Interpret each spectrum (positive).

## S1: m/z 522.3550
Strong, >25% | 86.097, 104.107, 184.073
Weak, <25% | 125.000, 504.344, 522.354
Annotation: [M+H]+ of LPC 18:1, C26H52NO7P (rule-based lipid annotation). Double-bond position and branching are not determined. Eluted at 6.2 min.
Peak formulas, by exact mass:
86.097 = C5H12N+
104.107 = C5H14NO+
125.000 = C2H6O4P+
184.073 = C5H15NO4P+
504.344 = C26H51NO6P+ (H2O lost)
522.354 = precursor

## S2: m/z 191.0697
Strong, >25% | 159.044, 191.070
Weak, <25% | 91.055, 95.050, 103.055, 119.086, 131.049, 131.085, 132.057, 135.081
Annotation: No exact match. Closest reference: Sinapyl alcohol, COc1cc(C=CCO)cc(OC)c1O ([M+H-H2O]+ 193.0859), shifted by -2.0157 (-H2). 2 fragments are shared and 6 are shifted. Ion formula C11H11O3+. Treat the relationship as a lead only. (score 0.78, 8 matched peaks). Eluted at 6.0 min.
Peak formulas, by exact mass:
91.055 = C7H7+ (C4H4O3 lost)
95.050 = C6H7O+ (C5H4O2 lost)
103.055 = C8H7+ (C3H4O3 lost)
119.086 = C9H11+ (C2O3 lost)
131.049 = C9H7O+ (C2H4O2 lost)
135.081 = C9H11O+ (C2O2 lost)
159.044 = C10H7O2+ (CH4O lost)
191.070 = precursor

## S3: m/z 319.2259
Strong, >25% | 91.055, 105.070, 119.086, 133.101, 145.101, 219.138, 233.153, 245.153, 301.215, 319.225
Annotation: Level 3: related to the [M+H-H2O]+ ion of Androsterone, CC12CCC3C(CCC4CC(O)CCC43C)C1CCC2=O, with +CH2O2 (+46.0055 Da). (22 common, 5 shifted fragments) Ion formula C20H31O3+. The scaffold is a hypothesis. Eluted at 6.4 min.
Peak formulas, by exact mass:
91.055 = C7H7+
105.070 = C8H9+
119.086 = C9H11+
133.101 = C10H13+ (C10H18O3 lost)
145.101 = C11H13+ (C9H18O3 lost)
219.138 = C14H19O2+ (C6H12O lost)
233.153 = C15H21O2+ (C5H10O lost)
245.153 = C16H21O2+ (C4H10O lost)
301.215 = C20H29O2+ (H2O lost)
319.225 = precursor

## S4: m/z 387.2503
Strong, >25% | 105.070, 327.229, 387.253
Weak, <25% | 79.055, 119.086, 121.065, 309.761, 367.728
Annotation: The ion is C22H36NaO4+. (p = 0.94). Eluted at 5.8 min.
Peak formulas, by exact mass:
79.055 = C6H7+
105.070 = C8H9+
119.086 = C9H11+
121.065 = C8H9O+
327.229 = C20H32NaO2+ (C2H4O2 lost)
387.253 = precursor
Possible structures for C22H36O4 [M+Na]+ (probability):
CC(=O)OCC(=CCCC(=CCO)CO)CCC=C(C)CCC=C(C)C: 0.11
other: 0.89

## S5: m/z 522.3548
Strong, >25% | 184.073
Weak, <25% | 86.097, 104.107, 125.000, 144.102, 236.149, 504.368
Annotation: lysophosphatidylcholine; LPC 18:1; C26H52NO7P; [M+H]+. Double-bond position and branching are not determined. Eluted at 5.8 min.
Peak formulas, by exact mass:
86.097 = C5H12N+
125.000 = C2H6O4P+
184.073 = C5H15NO4P+

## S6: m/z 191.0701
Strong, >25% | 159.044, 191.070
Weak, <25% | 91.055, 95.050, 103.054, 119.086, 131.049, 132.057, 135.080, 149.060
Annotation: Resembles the [M+H-H2O]+ spectrum of Sinapyl alcohol (COc1cc(C=CCO)cc(OC)c1O, m/z 193.0859); the precursor differs by -H2. 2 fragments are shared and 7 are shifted. That gives C11H11O3+. The formula is firmer than the structure. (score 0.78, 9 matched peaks). Eluted at 6.2 min.
Peak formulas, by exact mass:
91.055 = C7H7+ (C4H4O3 lost)
95.050 = C6H7O+ (C5H4O2 lost)
103.054 = C8H7+ (C3H4O3 lost)
119.086 = C9H11+ (C2O3 lost)
131.049 = C9H7O+ (C2H4O2 lost)
135.080 = C9H11O+ (C2O2 lost)
149.060 = C9H9O2+ (C2H2O lost)
159.044 = C10H7O2+ (CH4O lost)
191.070 = precursor

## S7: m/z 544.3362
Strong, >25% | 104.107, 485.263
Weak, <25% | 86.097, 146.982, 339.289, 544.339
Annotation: Lipid LPC 18:1 (C26H52NO7P, [M+Na]+), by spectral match. The chain is known only by its carbons and double bonds. Compound class: lysophosphatidylcholine. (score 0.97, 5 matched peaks). Eluted at 6.0 min.
Peak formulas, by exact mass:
86.097 = C5H12N+
104.107 = C5H14NO+
146.982 = C2H5NaO4P+
485.263 = C23H43NaO7P+ (C3H9N lost)
544.339 = precursor

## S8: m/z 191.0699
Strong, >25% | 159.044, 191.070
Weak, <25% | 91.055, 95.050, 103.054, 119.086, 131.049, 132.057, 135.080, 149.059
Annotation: The ion is C11H11O3+. (p = 1.00). Eluted at 5.9 min.
Peak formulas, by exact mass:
95.050 = C6H7O+ (C5H4O2 lost)
103.054 = C8H7+ (C3H4O3 lost)
119.086 = C9H11+ (C2O3 lost)
131.049 = C9H7O+ (C2H4O2 lost)
159.044 = C10H7O2+ (CH4O lost)
191.070 = precursor

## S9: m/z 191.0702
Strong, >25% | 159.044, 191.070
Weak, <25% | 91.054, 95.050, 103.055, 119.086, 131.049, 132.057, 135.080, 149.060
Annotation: The ion is C11H11O3+. (p = 1.00). Eluted at 5.5 min.
Peak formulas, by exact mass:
95.050 = C6H7O+ (C5H4O2 lost)
103.055 = C8H7+ (C3H4O3 lost)
119.086 = C9H11+ (C2O3 lost)
131.049 = C9H7O+ (C2H4O2 lost)
159.044 = C10H7O2+ (CH4O lost)
191.070 = precursor

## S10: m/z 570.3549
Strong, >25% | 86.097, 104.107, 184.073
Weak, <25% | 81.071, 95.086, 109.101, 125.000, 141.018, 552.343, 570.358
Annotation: Fragments are those of a lysophosphatidylcholine. Mass fits LPC 22:5, C30H52NO7P, as [M+H]+. Double-bond position and branching are not determined. Eluted at 5.9 min.
Peak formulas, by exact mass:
86.097 = C5H12N+
104.107 = C5H14NO+
125.000 = C2H6O4P+
184.073 = C5H15NO4P+
552.343 = C30H51NO6P+ (H2O lost)
570.358 = precursor

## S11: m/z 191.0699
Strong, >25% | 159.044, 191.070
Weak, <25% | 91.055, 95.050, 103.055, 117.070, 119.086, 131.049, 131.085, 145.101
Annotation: The ion is C11H11O3+. (p = 1.00). Eluted at 5.8 min.
Peak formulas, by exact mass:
103.055 = C8H7+ (C3H4O3 lost)
119.086 = C9H11+ (C2O3 lost)
131.049 = C9H7O+ (C2H4O2 lost)
159.044 = C10H7O2+ (CH4O lost)
191.070 = precursor

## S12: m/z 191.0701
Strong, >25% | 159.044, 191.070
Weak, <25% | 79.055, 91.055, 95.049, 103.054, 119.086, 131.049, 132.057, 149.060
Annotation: The ion is C11H11O3+. (p = 1.00). Eluted at 5.6 min.
Peak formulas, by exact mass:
95.049 = C6H7O+ (C5H4O2 lost)
103.054 = C8H7+ (C3H4O3 lost)
119.086 = C9H11+ (C2O3 lost)
131.049 = C9H7O+ (C2H4O2 lost)
159.044 = C10H7O2+ (CH4O lost)
191.070 = precursor

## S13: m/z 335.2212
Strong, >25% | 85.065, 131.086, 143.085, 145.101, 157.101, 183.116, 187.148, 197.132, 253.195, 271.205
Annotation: The ion is C20H31O4+. (p = 1.00). Eluted at 5.5 min.
Peak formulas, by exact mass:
85.065 = C5H9O+
131.086 = C10H11+
143.085 = C11H11+ (C9H20O4 lost)
145.101 = C11H13+ (C9H18O4 lost)
157.101 = C12H13+ (C8H18O4 lost)
183.116 = C14H15+ (C6H16O4 lost)
187.148 = C14H19+ (C6H12O4 lost)
253.195 = C19H25+ (CH6O4 lost)
271.205 = C19H27O+ (CH2O2 + H2O lost)

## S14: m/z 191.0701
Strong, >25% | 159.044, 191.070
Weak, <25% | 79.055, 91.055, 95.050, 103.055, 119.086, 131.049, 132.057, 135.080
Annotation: The ion is C11H11O3+. (p = 1.00). Eluted at 5.4 min.
Peak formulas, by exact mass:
95.050 = C6H7O+ (C5H4O2 lost)
103.055 = C8H7+ (C3H4O3 lost)
119.086 = C9H11+ (C2O3 lost)
131.049 = C9H7O+ (C2H4O2 lost)
159.044 = C10H7O2+ (CH4O lost)
191.070 = precursor

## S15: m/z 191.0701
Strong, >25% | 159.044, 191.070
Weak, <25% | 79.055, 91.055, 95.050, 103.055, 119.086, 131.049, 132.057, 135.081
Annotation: Level 3: related to the [M+H-H2O]+ ion of Sinapyl alcohol, COc1cc(C=CCO)cc(OC)c1O, with -H2 (-2.0157 Da). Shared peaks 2, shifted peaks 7. Ion formula C11H11O3+. The formula is firmer than the structure. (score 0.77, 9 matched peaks). Eluted at 6.1 min.
Peak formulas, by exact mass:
79.055 = C6H7+ (C5H4O3 lost)
91.055 = C7H7+ (C4H4O3 lost)
95.050 = C6H7O+ (C5H4O2 lost)
103.055 = C8H7+ (C3H4O3 lost)
119.086 = C9H11+ (C2O3 lost)
131.049 = C9H7O+ (C2H4O2 lost)
135.081 = C9H11O+ (C2O2 lost)
159.044 = C10H7O2+ (CH4O lost)
191.070 = precursor

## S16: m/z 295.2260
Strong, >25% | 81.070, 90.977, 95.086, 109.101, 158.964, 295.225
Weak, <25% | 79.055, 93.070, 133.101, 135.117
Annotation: The ion is C18H31O3+. (p = 0.99). Eluted at 5.4 min.
Peak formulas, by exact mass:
79.055 = C6H7+
81.070 = C6H9+
93.070 = C7H9+
95.086 = C7H11+
109.101 = C8H13+ (C10H18O3 lost)
133.101 = C10H13+ (C8H18O3 lost)
135.117 = C10H15+ (C8H16O3 lost)
295.225 = precursor

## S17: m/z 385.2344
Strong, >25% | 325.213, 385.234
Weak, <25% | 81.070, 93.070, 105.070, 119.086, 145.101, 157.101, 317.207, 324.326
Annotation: C22H34NaO4+; most likely C22H34O4 as [M+Na]+. No structure assigned. (p = 0.97). Eluted at 5.9 min.
Peak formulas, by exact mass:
81.070 = C6H9+
93.070 = C7H9+
105.070 = C8H9+
119.086 = C9H11+
145.101 = C11H13+
157.101 = C12H13+
325.213 = C20H30NaO2+ (C2H4O2 lost)
385.234 = precursor
Possible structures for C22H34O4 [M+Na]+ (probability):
Rotundifuran, CC(=O)OC1CC(C)C(O)(CCc2ccoc2)C2(C)CCCC(C)(C)C12: 0.11
CC(=O)OCC1C(C=O)=CCC=C(C)CC(O)C1C(C)CCC=C(C)C: 0.03
other: 0.86

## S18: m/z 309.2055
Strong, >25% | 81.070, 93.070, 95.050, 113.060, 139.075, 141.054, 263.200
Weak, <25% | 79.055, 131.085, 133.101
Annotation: The ion is C18H29O4+. (p = 0.99). Eluted at 5.8 min.
Peak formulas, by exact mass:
79.055 = C6H7+
81.070 = C6H9+
93.070 = C7H9+
95.050 = C6H7O+
113.060 = C6H9O2+ (C12H20O2 lost)
131.085 = C10H11+ (C8H18O4 lost)
133.101 = C10H13+ (C8H16O4 lost)
139.075 = C8H11O2+ (C10H18O2 lost)
141.054 = C7H9O3+ (C11H20O lost)
263.200 = C17H27O2+ (CH2O2 lost)

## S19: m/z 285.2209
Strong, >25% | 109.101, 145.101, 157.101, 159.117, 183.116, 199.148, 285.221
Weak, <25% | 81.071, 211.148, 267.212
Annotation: The ion is C20H29O+. (p = 1.00). Eluted at 5.6 min.
Peak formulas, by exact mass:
81.071 = C6H9+
109.101 = C8H13+ (C12H16O lost)
145.101 = C11H13+ (C9H16O lost)
157.101 = C12H13+ (C8H16O lost)
159.117 = C12H15+ (C8H14O lost)
183.116 = C14H15+ (C6H14O lost)
199.148 = C15H19+ (C5H10O lost)
211.148 = C16H19+ (C4H10O lost)
267.212 = C20H27+ (H2O lost)
285.221 = precursor

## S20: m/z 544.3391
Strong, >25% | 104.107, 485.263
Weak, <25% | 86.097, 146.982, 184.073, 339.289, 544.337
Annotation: LPC 18:1, C26H52NO7P, [M+Na]+ (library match). The chain is known only by its carbons and double bonds. (lysophosphatidylcholine). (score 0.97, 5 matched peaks). Eluted at 6.0 min.
Peak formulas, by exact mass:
86.097 = C5H12N+
104.107 = C5H14NO+
146.982 = C2H5NaO4P+
339.289 = C21H39O3+
485.263 = C23H43NaO7P+ (C3H9N lost)
544.337 = precursor

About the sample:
Organism: Stachytarpheta cayennensis
MS platform: Q Exactive
Extract: methanol-water (4:1)
Latitude and longitude as deposited: 21.64 N, 158.07 W
Material: plant
Method: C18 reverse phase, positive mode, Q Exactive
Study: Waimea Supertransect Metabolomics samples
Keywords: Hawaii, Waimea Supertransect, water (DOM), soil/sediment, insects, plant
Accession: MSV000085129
